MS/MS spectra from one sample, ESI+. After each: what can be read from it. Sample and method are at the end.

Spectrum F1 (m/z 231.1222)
55.0180 8 C3H3O+
67.0541 8 C5H7+
69.0697 12 C5H9+
85.0282 18 C4H5O2+
93.0696 13 C7H9+
95.0488 14 C6H7O+
95.0852 57 C7H11+
97.0645 8 C6H9O+
101.0231 47 C4H5O3+
107.0852 80 C8H11+
109.1009 10 C8H13+
111.0801 22 C7H11O+
113.0594 13 C6H9O2+
121.1008 21
131.0851 10 C10H11+
135.0801 34 C9H11O+ loss of C2H8O4
139.0750 57 C8H11O2+ loss of C3H8O3
149.0956 100 C10H13O+ loss of CH6O4
151.1113 12 C10H15O+ loss of CH4O4
157.0645 40
157.0852 29 C8H13O3+ loss of C3H6O2
159.0435 8
167.1061 73 C10H15O2+ loss of CH2O2 + H2O
177.0905 68 C11H13O2+ loss of 3 H2O
185.0592 39
195.1010 55 C11H15O3+ loss of 2 H2O
203.0692 7
213.1115 94 C11H17O4+ loss of H2O
Annotation: Ion C11H19O5+, likely [M+H]+ of C11H18O5; structure open. Eluted at 3.4 min.

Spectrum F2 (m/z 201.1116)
57.0700 14 C4H9+
67.0541 10 C5H7+
72.0806 8
79.0540 26 C6H7+
81.0697 19 C6H9+
91.0540 7 C7H7+
93.0697 25 C7H9+
95.0853 46 C7H11+
105.0696 8 C8H9+ loss of C2H8O4
109.0645 7 C7H9O+ loss of C3H8O3
109.1009 22 C8H13+ loss of C2H4O4
118.0859 10
119.0852 28 C9H11+ loss of CH6O4
121.0645 7 C8H9O+ loss of C2H8O3
121.1009 18
123.0437 8 C7H7O2+ loss of C3H10O2
123.0801 35 C8H11O+ loss of C2H6O3
123.1163 10 C9H15+ loss of CH2O4
137.0958 37 C9H13O+ loss of CH2O2 + H2O
141.0906 16 C8H13O2+ loss of C2H4O2
145.0493 10 C6H9O4+ loss of C4H8
147.0800 26 C10H11O+ loss of 3 H2O
151.0749 18 C9H11O2+ loss of CH6O2
155.1063 25 C9H15O2+ loss of CH2O2
158.0519 17
165.0906 100 C10H13O2+ loss of 2 H2O
183.1015 59 C10H15O3+ loss of H2O
201.1115 36 C10H17O4+ precursor
Annotation: Composition C10H17O4+; not identified further. Eluted at 3.3 min.

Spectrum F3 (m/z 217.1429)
71.0490 67 C4H7O+
81.0697 5 C6H9+
87.0438 7 C4H7O2+
95.0853 8 C7H11+
107.0852 8 C8H11+
125.0958 13 C8H13O+ loss of C3H8O3
141.0906 9 C8H13O2+ loss of C3H8O2
143.1063 100 C8H15O2+ loss of C3H6O2
144.1097 5
153.1270 5 C10H17O+ loss of CH2O2 + H2O
176.9713 5
181.1218 9 C11H17O2+ loss of 2 H2O
199.1322 10 C11H19O3+ loss of H2O
Annotation: Ion C11H21O4+, likely [M+H]+ of C11H20O4; structure open. Eluted at 3.3 min.

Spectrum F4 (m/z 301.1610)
163.0721 100 C6H7N6+
165.0878 7 C6H9N6+
177.0878 10
195.0983 10 C7H11N6O+
225.1088 14 C8H13N6O2+ loss of C3H8O2
239.1244 7 C9H15N6O2+ loss of C2H6O2
Annotation: Ion C11H21N6O4+, likely [M+H]+ of C11H20N6O4; structure open. Eluted at 3.3 min.
Ranked candidates: COCNc1nc(N(CO)COC)nc(N(CO)COC)n1 as [M+H-H2O]+ (0.18); COCNc1nc(NC(C)=O)nc(N(COC)COC)n1 as [M+H]+ (0.07); COCN(CO)c1nc(NCO)nc(N(COC)COC)n1 as [M+H-H2O]+ (0.06); COCNc1nc(N(C)COC)nc(N(C=O)COC)n1 as [M+H]+ (0.04); other (0.65)

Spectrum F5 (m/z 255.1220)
85.0645 13 C5H9O+
99.0437 12 C5H7O2+
109.0645 13 C7H9O+
111.0801 19 C7H11O+
113.0594 26 C6H9O2+
125.0231 14 C6H5O3+
127.0386 13 C6H7O3+
133.0645 13 C9H9O+
139.0751 15 C8H11O2+
151.0751 17 C9H11O2+
152.1064 16
163.0742 19 C10H11O2+ loss of C3H8O3
165.0906 23 C10H13O2+ loss of C3H6O3
167.0697 13 C9H11O3+ loss of C4H8O2
171.0646 36 C8H11O4+ loss of C5H8O
181.0854 12 C10H13O3+ loss of C3H6O2
191.1060 12 C12H15O2+ loss of CH2O2 + H2O
192.0647 17
193.0853 34 C11H13O3+ loss of C2H6O2
194.1167 12
195.1011 100 C11H15O3+ loss of C2H4O2
209.0802 15 C11H13O4+ loss of C2H6O
210.0755 21
211.0958 71 C11H15O4+ loss of C2H4O
219.1012 26 C13H15O3+ loss of 2 H2O
237.1110 34 C13H17O4+ loss of H2O
238.0706 33
255.1219 81 C13H19O5+ precursor
Annotation: Ion C13H19O5+, likely [M+H]+ of C13H18O5; structure open. Eluted at 3.3 min.

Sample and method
Organism or sample type: Alternaria
MS platform: Q Exactive
Extract: ethyl acetate
Method: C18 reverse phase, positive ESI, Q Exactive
Time: 3 weeks
Material: fungal culture extract
Dataset: Chemical and Genetic Fungal Diversity
Accession: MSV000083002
